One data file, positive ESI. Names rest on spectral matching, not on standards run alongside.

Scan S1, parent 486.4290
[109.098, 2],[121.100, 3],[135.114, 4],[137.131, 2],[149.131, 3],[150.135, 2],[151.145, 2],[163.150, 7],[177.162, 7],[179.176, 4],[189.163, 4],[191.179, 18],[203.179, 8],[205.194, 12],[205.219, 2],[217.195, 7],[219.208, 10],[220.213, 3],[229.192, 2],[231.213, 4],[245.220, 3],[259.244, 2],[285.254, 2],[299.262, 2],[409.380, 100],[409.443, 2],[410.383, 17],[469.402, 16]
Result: Ion formula C32H56NO2+; adduct and structure open. Retention 19.4 min.
Fragment ions: 177.162: C13H21+ | 189.163: C14H21+ | 191.179: C14H23+ | 203.179: C15H23+ | 205.194: C15H25+ | 217.195: C16H25+ | 409.380: C30H49+ (C2H7NO2 lost) | 469.402: C32H53O2+ (NH3 lost)

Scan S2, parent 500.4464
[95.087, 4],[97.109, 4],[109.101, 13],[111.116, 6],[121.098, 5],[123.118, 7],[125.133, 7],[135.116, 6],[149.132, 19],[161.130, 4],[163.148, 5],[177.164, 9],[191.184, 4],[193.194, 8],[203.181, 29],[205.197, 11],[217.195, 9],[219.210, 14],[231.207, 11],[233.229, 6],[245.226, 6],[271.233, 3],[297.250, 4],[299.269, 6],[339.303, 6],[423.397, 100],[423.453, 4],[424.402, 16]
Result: Ion C33H58NO2+, likely [M+NH4]+ of C33H54O2; structure open. Retention 19.9 min.
Fragment ions: 109.101: C8H13+ | 111.116: C8H15+ | 125.133: C9H17+ | 135.116: C10H15+ | 149.132: C11H17+ | 163.148: C12H19+ | 177.164: C13H21+ | 193.194: C14H25+ | 217.195: C16H25+ | 219.210: C16H27+ | 245.226: C18H29+ | 339.303: C25H39+ (C8H19NO2 lost) | 423.397: C31H51+ (C2H7NO2 lost)

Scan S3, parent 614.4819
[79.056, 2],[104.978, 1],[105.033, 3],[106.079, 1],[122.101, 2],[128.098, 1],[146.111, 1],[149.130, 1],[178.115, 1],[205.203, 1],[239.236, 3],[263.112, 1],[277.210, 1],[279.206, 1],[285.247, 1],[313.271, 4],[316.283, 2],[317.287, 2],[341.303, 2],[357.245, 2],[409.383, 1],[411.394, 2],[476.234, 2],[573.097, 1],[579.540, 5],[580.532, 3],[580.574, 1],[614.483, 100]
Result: No annotation. Retention 18.9 min.

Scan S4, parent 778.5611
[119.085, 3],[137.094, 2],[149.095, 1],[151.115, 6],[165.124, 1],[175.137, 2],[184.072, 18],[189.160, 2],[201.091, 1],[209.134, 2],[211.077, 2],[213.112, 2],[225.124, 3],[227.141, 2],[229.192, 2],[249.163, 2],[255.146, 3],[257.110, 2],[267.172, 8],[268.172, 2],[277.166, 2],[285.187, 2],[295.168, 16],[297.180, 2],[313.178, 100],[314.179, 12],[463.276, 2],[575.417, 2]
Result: Unassigned. Retention 18.5 min.

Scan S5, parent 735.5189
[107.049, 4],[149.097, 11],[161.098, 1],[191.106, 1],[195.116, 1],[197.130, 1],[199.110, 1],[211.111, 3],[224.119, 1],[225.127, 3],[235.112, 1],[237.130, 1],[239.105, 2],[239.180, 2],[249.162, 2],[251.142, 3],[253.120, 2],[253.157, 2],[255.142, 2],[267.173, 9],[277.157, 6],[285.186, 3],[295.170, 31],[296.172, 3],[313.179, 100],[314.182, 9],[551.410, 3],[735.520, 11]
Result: No confident match or formula. Retention 18.6 min.

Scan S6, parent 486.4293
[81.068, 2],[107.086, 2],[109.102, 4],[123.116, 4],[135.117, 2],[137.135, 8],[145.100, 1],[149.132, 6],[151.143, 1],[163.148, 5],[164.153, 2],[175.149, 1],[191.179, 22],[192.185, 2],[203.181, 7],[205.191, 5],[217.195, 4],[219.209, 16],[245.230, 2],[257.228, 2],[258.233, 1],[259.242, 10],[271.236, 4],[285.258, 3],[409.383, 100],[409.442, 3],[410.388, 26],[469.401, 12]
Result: Ion formula C32H56NO2+; adduct and structure open. Class: Prenol lipids. Retention 18.8 min.
Fragment ions: 123.116: C9H15+ | 149.132: C11H17+ | 163.148: C12H19+ | 191.179: C14H23+ | 219.209: C16H27+ | 259.242: C19H31+ | 409.383: C30H49+ (C2H7NO2 lost) | 469.401: C32H53O2+ (NH3 lost)

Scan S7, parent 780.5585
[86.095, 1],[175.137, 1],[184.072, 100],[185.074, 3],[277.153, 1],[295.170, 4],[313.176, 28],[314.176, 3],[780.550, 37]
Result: Unassigned. Retention 19.6 min.

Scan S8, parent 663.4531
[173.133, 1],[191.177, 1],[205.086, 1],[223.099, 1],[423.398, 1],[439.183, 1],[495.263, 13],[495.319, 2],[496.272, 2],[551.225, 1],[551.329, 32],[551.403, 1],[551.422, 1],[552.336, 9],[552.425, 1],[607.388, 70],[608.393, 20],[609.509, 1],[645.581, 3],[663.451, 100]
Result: C42H63O4P, [M+H]+: Tris(2,4-di-tert-butylphenyl)phosphate or an isomer (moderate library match). CC(C)(C)c1ccc(OP(=O)(Oc2ccc(C(C)(C)C)cc2C(C)(C)C)Oc2ccc(C(C)(C)C)cc2C(C)(C)C)c(C(C)(C)C)c1. Retention 19.5 min.
Fragment ions: 495.263: C30H40O4P+ (C12H24 lost) | 551.329: C34H48O4P+ (C8H16 lost) | 552.336: C34H49O4P+• | 607.388: C38H56O4P+ (C4H8 lost) | 663.451: C42H64O4P+ (precursor)

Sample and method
Source given for the study: eudicotyledons
Instrument: Maxis II q-TOF
Preparation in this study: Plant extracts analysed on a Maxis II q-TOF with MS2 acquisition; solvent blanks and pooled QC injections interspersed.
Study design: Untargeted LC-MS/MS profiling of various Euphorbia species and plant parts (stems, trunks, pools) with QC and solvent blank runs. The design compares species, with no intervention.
Title: Various plant parts
